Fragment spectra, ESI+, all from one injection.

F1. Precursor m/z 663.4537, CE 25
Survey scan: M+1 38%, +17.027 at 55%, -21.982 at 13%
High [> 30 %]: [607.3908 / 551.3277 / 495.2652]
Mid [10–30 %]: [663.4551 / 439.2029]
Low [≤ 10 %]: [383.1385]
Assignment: Tris(2,4-di-tert-butylphenyl)phosphate, C42H63O4P, [M+H]+, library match (level 2). SMILES CC(C)(C)c1ccc(OP(=O)(Oc2ccc(C(C)(C)C)cc2C(C)(C)C)Oc2ccc(C(C)(C)C)cc2C(C)(C)C)c(C(C)(C)C)c1. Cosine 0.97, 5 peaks. RT 6.6 min.
Peak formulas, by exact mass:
663.4551 C42H64O4P+ (precursor)
607.3908 C38H56O4P+ (C4H8 lost)
551.3277 C34H48O4P+
495.2652 C30H40O4P+
439.2029 C26H32O4P+

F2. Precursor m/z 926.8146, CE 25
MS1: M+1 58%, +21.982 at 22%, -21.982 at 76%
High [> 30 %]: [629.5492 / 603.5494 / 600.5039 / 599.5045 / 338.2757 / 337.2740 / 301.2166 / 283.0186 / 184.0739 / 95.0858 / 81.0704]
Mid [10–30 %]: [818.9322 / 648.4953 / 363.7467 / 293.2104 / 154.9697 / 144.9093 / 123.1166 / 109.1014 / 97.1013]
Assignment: [M+NH4]+ of TG 56:5, C59H104O6 (rule-based lipid annotation). Only the total of carbons and double bonds is known. RT 6.6 min.
Peak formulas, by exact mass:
629.5492 C41H73O4+
599.5045 C39H67O4+
337.2740 C21H37O3+
301.2166 C20H29O2+
293.2104 C18H29O3+
123.1166 C9H15+
109.1014 C8H13+
97.1013 C7H13+
95.0858 C7H11+
81.0704 C6H9+

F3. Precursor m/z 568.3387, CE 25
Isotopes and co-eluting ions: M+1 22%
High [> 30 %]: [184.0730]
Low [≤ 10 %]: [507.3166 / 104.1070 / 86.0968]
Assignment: [M+H]+ of LPC 22:6, C30H50NO7P (rule-based lipid annotation). Double-bond position and branching are not determined. RT 6.6 min.
Peak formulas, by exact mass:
184.0730 C5H15NO4P+
104.1070 C5H14NO+

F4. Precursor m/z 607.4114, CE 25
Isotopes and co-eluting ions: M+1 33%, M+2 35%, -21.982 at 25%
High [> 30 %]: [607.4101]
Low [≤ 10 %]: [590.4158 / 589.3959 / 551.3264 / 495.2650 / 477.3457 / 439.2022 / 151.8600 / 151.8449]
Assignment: Unknown. RT 6.5 min.

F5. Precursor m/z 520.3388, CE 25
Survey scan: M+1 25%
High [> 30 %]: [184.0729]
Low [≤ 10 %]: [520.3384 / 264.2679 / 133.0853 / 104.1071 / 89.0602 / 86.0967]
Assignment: Fragments are those of a lysophosphatidylcholine. Mass fits LPC 18:2, C26H50NO7P, as [M+H]+. The chain is known only by its carbons and double bonds. RT 6.6 min.
Peak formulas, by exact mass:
520.3384 C26H51NO7P+ (precursor)
184.0729 C5H15NO4P+
104.1071 C5H14NO+

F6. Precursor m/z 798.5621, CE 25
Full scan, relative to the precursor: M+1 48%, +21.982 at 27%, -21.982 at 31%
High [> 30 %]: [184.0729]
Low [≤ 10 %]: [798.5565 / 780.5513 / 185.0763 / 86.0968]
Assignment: Lipid PC 36:4;O (C44H80NO9P, [M+H]+); chains and positions are not fixed. Estimated probability 0.98. RT 6.5 min.
Peak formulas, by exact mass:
798.5565 C44H81NO9P+ (precursor)
184.0729 C5H15NO4P+
86.0968 C5H12N+

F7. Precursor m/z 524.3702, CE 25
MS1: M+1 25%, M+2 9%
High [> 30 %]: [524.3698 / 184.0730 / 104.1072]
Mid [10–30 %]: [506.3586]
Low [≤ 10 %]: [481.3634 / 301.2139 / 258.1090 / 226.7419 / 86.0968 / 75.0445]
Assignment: Fragments are those of a lysophosphatidylcholine. Mass fits LPC 18:0, C26H54NO7P, as [M+H]+. Branching and the place of the chain on the backbone are not determined. RT 6.5 min.
Peak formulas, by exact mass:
524.3698 C26H55NO7P+ (precursor)
184.0730 C5H15NO4P+
104.1072 C5H14NO+
86.0968 C5H12N+

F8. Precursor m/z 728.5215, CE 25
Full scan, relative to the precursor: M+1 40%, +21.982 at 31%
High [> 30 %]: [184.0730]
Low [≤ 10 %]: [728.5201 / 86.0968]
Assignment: Lipid PC 32:3 (C40H74NO8P, [M+H]+); chains and positions are not fixed. Estimated probability 0.97. RT 6.6 min.
Peak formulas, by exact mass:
728.5201 C40H75NO8P+ (precursor)
184.0730 C5H15NO4P+

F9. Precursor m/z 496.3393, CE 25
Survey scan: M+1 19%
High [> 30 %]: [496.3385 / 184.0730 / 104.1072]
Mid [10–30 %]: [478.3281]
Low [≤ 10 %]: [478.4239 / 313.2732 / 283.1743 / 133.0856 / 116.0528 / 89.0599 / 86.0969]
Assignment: LPC 16:0, C24H50NO7P, [M+H]+; lysophosphatidylcholine by its class-specific fragments. Branching and the place of the chain on the backbone are not determined. RT 6.6 min.
Peak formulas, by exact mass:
496.3385 C24H51NO7P+ (precursor)
478.3281 C24H49NO6P+ (H2O lost)
184.0730 C5H15NO4P+
104.1072 C5H14NO+
86.0969 C5H12N+

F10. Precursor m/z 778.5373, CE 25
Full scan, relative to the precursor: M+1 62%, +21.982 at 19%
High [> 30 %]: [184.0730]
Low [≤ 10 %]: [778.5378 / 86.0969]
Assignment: Ion C44H77NO8P+, likely [M+H]+ of C44H76NO8P; structure open. Estimated probability 0.97. RT 6.6 min.
Peak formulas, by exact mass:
778.5378 C44H77NO8P+ (precursor)
184.0730 C5H15NO4P+
86.0969 C5H12N+

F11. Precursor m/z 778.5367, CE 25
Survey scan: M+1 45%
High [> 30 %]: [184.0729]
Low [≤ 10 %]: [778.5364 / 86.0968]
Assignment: Ion C44H77NO8P+, likely [M+H]+ of C44H76NO8P; structure open. Likely class: Glycerophospholipids. Estimated probability 0.97. RT 6.5 min.
Peak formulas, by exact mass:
778.5364 C44H77NO8P+ (precursor)
184.0729 C5H15NO4P+
86.0968 C5H12N+

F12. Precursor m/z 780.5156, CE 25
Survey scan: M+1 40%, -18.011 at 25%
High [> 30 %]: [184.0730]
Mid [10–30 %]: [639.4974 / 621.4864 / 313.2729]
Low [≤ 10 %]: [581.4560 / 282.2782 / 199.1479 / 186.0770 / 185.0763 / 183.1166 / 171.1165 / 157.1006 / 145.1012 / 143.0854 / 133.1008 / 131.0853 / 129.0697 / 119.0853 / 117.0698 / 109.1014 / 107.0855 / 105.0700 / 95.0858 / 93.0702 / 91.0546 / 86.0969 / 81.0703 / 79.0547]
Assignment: Ion formula C43H75NO9P+; adduct and structure open. Estimated probability 0.95. RT 6.5 min.
Peak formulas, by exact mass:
313.2729 C19H37O3+
184.0730 C5H15NO4P+
145.1012 C11H13+
131.0853 C10H11+
119.0853 C9H11+
109.1014 C8H13+
95.0858 C7H11+
93.0702 C7H9+
91.0546 C7H7+
86.0969 C5H12N+
81.0703 C6H9+
79.0547 C6H7+

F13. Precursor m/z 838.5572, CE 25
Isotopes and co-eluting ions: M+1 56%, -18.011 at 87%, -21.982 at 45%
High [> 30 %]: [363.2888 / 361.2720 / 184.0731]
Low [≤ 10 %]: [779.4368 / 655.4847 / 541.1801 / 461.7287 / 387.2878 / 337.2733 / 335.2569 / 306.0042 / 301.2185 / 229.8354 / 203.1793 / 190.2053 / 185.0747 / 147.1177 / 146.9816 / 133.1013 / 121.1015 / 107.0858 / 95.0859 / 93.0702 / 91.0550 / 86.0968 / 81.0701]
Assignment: Ion C46H81NO10P+, likely [M+H]+ of C46H80NO10P; structure open. Estimated probability 0.97. RT 6.5 min.
Peak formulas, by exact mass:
363.2888 C23H39O3+
337.2733 C21H37O3+
203.1793 C15H23+
184.0731 C5H15NO4P+
121.1015 C9H13+
107.0858 C8H11+
95.0859 C7H11+
86.0968 C5H12N+
81.0701 C6H9+

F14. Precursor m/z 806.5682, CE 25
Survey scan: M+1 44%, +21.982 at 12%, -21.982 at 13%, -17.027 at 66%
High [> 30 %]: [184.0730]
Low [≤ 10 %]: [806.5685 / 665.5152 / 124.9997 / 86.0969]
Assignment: PC 38:6, C46H80NO8P, [M+H]+; phosphatidylcholine by its class-specific fragments. Only the total of carbons and double bonds is known. RT 6.6 min.
Peak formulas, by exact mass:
806.5685 C46H81NO8P+ (precursor)
184.0730 C5H15NO4P+
86.0969 C5H12N+

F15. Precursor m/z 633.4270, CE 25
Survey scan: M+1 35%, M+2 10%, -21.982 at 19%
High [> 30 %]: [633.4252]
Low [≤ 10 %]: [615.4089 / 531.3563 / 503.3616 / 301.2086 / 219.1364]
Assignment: Not annotated. RT 6.6 min.

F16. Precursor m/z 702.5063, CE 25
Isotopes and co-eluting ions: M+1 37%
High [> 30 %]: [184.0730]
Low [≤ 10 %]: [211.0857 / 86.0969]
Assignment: Level 3: PC 30:2 | C38H72NO8P | [M+H]+. Only the total of carbons and double bonds is known. RT 6.6 min.
Peak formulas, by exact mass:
184.0730 C5H15NO4P+

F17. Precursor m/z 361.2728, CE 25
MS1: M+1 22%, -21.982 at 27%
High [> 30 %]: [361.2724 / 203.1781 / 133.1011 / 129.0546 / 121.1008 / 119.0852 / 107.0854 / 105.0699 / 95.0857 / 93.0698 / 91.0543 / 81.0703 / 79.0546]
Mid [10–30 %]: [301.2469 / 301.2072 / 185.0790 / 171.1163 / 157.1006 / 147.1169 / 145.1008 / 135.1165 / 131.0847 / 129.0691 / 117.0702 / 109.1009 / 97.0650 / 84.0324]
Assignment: Tentative composition C23H37O3+. May be an in-source fragment. Estimated probability 0.78. RT 6.6 min.
Peak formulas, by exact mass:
361.2724 C23H37O3+ (precursor)
171.1163 C13H15+
157.1006 C12H13+
147.1169 C11H15+
145.1008 C11H13+
135.1165 C10H15+
133.1011 C10H13+
129.0691 C10H9+
129.0546 C6H9O3+
121.1008 C9H13+
119.0852 C9H11+
117.0702 C9H9+
109.1009 C8H13+
107.0854 C8H11+
105.0699 C8H9+
97.0650 C6H9O+
95.0857 C7H11+
93.0698 C7H9+
91.0543 C7H7+
81.0703 C6H9+
79.0546 C6H7+

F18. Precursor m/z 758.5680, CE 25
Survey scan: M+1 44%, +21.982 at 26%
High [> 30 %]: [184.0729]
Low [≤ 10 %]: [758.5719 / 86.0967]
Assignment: Lipid PC 34:2 (C42H80NO8P, [M+H]+); chains and positions are not fixed. Estimated probability 0.99. RT 6.5 min.
Peak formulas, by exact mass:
758.5719 C42H81NO8P+ (precursor)
184.0729 C5H15NO4P+

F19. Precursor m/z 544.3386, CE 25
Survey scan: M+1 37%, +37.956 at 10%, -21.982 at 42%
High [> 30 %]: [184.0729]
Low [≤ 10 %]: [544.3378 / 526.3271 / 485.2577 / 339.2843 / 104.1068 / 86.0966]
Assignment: Lipid: LPC 20:4 (C28H50NO7P, [M+H]+). RT 6.6 min.
Peak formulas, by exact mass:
544.3378 C28H51NO7P+ (precursor)
184.0729 C5H15NO4P+
104.1068 C5H14NO+

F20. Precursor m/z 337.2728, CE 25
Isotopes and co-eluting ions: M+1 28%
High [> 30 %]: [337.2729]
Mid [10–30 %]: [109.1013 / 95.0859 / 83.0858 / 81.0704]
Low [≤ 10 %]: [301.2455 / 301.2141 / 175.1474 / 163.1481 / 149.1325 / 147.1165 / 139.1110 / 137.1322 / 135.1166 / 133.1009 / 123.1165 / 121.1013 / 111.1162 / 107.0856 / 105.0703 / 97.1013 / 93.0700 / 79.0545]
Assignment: Ion formula C21H37O3+; adduct and structure open. May be an in-source fragment. Estimated probability 1.00. RT 6.6 min.
Peak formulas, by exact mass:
337.2729 C21H37O3+ (precursor)
163.1481 C12H19+
149.1325 C11H17+
147.1165 C11H15+
137.1322 C10H17+
135.1166 C10H15+
133.1009 C10H13+
123.1165 C9H15+
121.1013 C9H13+
111.1162 C8H15+
109.1013 C8H13+
107.0856 C8H11+
105.0703 C8H9+
97.1013 C7H13+
95.0859 C7H11+
93.0700 C7H9+
83.0858 C6H11+
81.0704 C6H9+
79.0545 C6H7+

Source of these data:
Organism or sample type: Mus musculus
Mass spectrometer: Thermo Q Exactive Plus Orbitrap
This injection: method: positive mode, reversed phase C18; treatment: 24 h fasting then N-acetylcysteine; genotype: wild type; time: 3 h NAC; material: liver; chromatography: Reversed phase; ACQUITY UPLC CSH C18 (100 x 2.1mm,1.7um)
Data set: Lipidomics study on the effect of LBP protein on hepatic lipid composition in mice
